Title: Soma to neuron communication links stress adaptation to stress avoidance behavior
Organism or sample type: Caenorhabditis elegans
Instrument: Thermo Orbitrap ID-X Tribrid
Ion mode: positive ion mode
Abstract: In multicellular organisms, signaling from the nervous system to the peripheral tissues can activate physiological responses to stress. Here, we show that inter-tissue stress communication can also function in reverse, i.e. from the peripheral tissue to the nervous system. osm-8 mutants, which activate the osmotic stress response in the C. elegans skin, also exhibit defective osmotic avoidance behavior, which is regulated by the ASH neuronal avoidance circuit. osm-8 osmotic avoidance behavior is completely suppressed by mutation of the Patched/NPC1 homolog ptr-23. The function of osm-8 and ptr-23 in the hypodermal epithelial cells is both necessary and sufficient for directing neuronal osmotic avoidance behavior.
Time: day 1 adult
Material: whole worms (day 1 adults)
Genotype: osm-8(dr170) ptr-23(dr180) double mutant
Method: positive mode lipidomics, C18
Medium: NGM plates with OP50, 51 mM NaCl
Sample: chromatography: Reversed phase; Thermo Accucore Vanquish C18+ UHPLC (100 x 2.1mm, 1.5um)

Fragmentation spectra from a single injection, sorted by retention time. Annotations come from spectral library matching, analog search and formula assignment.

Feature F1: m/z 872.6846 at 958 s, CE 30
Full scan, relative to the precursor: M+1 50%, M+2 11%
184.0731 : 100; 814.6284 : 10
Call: Unassigned.

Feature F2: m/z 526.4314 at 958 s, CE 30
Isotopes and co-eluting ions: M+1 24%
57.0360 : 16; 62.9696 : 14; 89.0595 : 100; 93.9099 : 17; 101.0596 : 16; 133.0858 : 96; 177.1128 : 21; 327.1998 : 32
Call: Likely formula C27H56O8 ([M+NH4]+, ion C27H60NO8+).
Chance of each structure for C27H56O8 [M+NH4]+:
- 0.19 CCCCCCCCCCCCCOCCOCCOCCOCCOCCOCCOCCO
- 0.10 CCCCCCCCCCCC(C)OCCOCCOCCOCCOCCOCCOCCO (in silico)
- 0.71 none of these
Fragment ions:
- 327.1998 = C14H31O8+
- 101.0596 = C5H9O2+

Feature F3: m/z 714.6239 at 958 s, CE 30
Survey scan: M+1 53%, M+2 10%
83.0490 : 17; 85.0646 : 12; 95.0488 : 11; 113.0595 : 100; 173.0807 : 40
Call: Ion formula probably C42H84NO7+.
Fragment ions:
- 173.0807 = C8H13O4+
- 113.0595 = C6H9O2+
- 95.0488 = C6H7O+
- 85.0646 = C5H9O+
- 83.0490 = C5H7O+

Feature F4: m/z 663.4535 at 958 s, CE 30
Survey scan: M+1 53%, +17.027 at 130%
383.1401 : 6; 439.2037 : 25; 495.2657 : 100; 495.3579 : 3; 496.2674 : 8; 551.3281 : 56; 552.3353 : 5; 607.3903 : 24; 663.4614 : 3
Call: [M+H]+ of Tris(2,4-di-tert-butylphenyl)phosphate (C42H63O4P); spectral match. CC(C)(C)c1ccc(OP(=O)(Oc2ccc(C(C)(C)C)cc2C(C)(C)C)Oc2ccc(C(C)(C)C)cc2C(C)(C)C)c(C(C)(C)C)c1.
Fragment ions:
- 607.3903 = C38H56O4P+ (loss of C4H8)
- 551.3281 = C34H48O4P+
- 495.2657 = C30H40O4P+
- 439.2037 = C26H32O4P+
- 383.1401 = C22H24O4P+

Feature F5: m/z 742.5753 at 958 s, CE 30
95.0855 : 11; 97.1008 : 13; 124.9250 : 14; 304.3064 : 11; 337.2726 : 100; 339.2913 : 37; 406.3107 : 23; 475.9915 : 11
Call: The ion is C42H81NO7P+. Likely class: Glycerophospholipids.
Fragment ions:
- 406.3107 = C28H40NO+
- 339.2913 = C24H37N+•
- 337.2726 = C21H37O3+
- 97.1008 = C7H13+
- 95.0855 = C7H11+

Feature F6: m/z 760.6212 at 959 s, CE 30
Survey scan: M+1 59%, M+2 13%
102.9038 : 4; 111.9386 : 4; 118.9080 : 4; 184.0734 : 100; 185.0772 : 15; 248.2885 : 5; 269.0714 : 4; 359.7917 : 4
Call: ether phosphatidylcholine; PC O-35:1; C43H86NO7P; [M+H]+.
Fragment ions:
- 184.0734 = C5H15NO4P+

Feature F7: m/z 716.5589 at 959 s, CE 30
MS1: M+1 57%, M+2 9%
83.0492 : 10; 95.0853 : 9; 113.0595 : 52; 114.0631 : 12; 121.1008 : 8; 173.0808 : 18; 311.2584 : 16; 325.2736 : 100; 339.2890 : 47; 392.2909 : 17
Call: Likely formula C40H78NO7P ([M+H]+, ion C40H79NO7P+).
Fragment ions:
- 392.2909 = C20H43NO4P+
- 339.2890 = C21H39O3+
- 325.2736 = C20H37O3+
- 311.2584 = C19H35O3+
- 173.0808 = C8H13O4+
- 121.1008 = C9H13+
- 113.0595 = C6H9O2+
- 95.0853 = C7H11+
- 83.0492 = C5H7O+

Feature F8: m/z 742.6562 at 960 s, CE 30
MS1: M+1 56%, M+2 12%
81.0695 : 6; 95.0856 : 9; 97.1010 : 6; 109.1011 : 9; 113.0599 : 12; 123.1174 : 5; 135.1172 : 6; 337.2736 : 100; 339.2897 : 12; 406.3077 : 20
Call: Formula only (level 4): ion C44H88NO7+; adduct uncertain.
Fragment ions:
- 406.3077 = C25H42O4+•
- 339.2897 = C21H39O3+
- 337.2736 = C21H37O3+
- 135.1172 = C10H15+
- 123.1174 = C9H15+
- 113.0599 = C6H9O2+
- 109.1011 = C8H13+
- 97.1010 = C7H13+
- 95.0856 = C7H11+
- 81.0695 = C6H9+
